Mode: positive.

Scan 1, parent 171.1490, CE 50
72.0445 100 C3H6NO+
46.0651 93 C2H8N+
89.0713 62 C3H9N2O+
171.1501 49 C9H19N2O+ precursor
Call: [M+H]+ of C9H18N2O: 3-Cyclohexyl-1,1-dimethylurea, CN(C)C(=O)NC1CCCCC1. Class: Organic carbonic acids and derivatives. Estimated probability 0.90. Retention 8.3 min.
Chance of each structure for C9H18N2O [M+H]+: 3-Cyclohexyl-1,1-dimethylurea, CN(C)C(=O)NC1CCCCC1 (0.90) | none of these (0.10)

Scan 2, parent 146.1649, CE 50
72.0807 100 C4H10N+ (piece *CCCCN)
112.1121 18
146.1650 11 C7H20N3+ precursor
84.0806 11
58.0651 9 C3H8N+
129.1388 8 C7H17N2+
87.0443 4
100.0760 3
75.0917 2 C3H11N2+
Call: spermidine, C7H19N3, [M+H]+, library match (level 2). SMILES NCCCCNCCCN. Class: Organic nitrogen compounds > Organonitrogen compounds. Retention 8.3 min.

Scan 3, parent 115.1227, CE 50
72.0807 100 C4H10N+
55.0541 25 C4H7+
98.0965 7 C6H12N+
115.1231 5 C6H15N2+ precursor
70.0651 4 C4H8N+
87.0921 3
44.0494 3
58.0650 2
49.9866 2
Call: Ion C6H15N2+, likely [M+H]+ of C6H14N2; structure open. Estimated probability 0.74. Retention 8.3 min.
Chance of each structure for C6H14N2 [M+H]+: 2,4,5-trimethylimidazolidine, CC1NC(C)C(C)N1 (0.05) | 2-methyl-1,3-diazepane, CC1NCCCCN1 (0.04) | N'-ethenylbutane-1,4-diamine, C=CNCCCCN (0.04) | 2-(aziridin-1-yl)-2-methylpropan-1-amine, CC(C)(CN)N1CC1 (0.03) | none of these (0.84)

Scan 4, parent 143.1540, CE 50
100.1121 100 C6H14N+
72.0810 69 C4H10N+
62.9939 29
40.0596 26
49.9721 25
54.9584 25
Call: Ion formula C8H19N2+; adduct and structure open. Estimated probability 0.97. Retention 8.3 min.

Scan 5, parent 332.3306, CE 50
91.0541 100 C7H7+
332.3308 85 C23H42N+ precursor
58.0651 40 C3H8N+
240.2684 24 C16H34N+
Call: Ion formula C23H42N+; adduct and structure open. Class: Benzene and substituted derivatives. Estimated probability 1.00. Retention 8.3 min.

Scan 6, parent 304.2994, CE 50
91.0541 100 C7H7+
304.2998 52 C21H38N+ precursor
58.0650 33 C3H8N+
212.2370 24 C14H30N+
114.8893 2
212.7906 2
Call: Ion formula C21H38N+; adduct and structure open. Class: Benzene and substituted derivatives. Estimated probability 1.00. Retention 8.3 min.

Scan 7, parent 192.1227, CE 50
192.1229 100 C8H18NO4+ precursor
60.0808 49 C3H10N+
102.0908 41 C5H12NO+
174.1783 35
Call: Ion formula C8H18NO4+; adduct and structure open. Estimated probability 0.98. Retention 8.3 min.

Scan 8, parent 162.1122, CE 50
162.1125 100 C7H16NO3+ precursor
103.0392 32 C4H7O3+
60.0808 23 C3H10N+
85.0289 20 C4H5O2+
81.1064 14
94.9608 13
75.0899 12
70.0175 12
76.1021 11
Call: Ion formula C7H16NO3+; adduct and structure open. Estimated probability 1.00. Retention 8.3 min.

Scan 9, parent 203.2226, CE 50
112.1119 100
129.1385 50 C7H17N2+ (piece *CCCCNCCCN)
84.0806 39 C5H10N+
58.0650 18 C3H8N+
72.0806 9 C4H10N+
203.2235 3 C10H27N4+ precursor
Call: Putatively Spermine (C10H26N4, [M+H]+): C(CCNCCCN)CNCCCN. Belongs to Organonitrogen compounds. Retention 8.3 min.

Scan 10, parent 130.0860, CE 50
57.0698 100 C4H9+
74.0964 55 C4H12N+
84.0806 51 C5H10N+
130.0862 21 C6H12NO2+ precursor
41.0385 19 C3H5+
Call: Ion C6H12NO2+, likely [M+H]+ of C6H11NO2; structure open. Estimated probability 0.96. Retention 8.3 min.
Chance of each structure for C6H11NO2 [M+H]+: Pipecolic acid, O=C(O)C1CCCCN1 (0.21) | 2-imino-4-methylpentanoic acid, CC(C)CC(=N)C(=O)O (0.03) | none of these (0.76)

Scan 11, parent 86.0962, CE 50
86.0961 100 C5H12N+ precursor
44.0496 27 C2H6N+
69.0700 25 C5H9+
Call: Ion formula C5H12N+; adduct and structure open. May be an in-source fragment. Estimated probability 1.00. Retention 8.3 min.

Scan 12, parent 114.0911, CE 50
44.0494 100 C2H6N+
114.0912 37 C6H12NO+ precursor
72.0808 32 C4H10N+
43.0179 9 C2H3O+
86.0602 9 C4H8NO+
86.0714 6
70.0654 6 C4H8N+
58.0650 6 C3H8N+
Call: Ion formula C6H12NO+; adduct and structure open. Estimated probability 0.97. Retention 8.3 min.

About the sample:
Acquired on: Thermo Orbitrap Exploris 240
Run type: pooled QC
Sample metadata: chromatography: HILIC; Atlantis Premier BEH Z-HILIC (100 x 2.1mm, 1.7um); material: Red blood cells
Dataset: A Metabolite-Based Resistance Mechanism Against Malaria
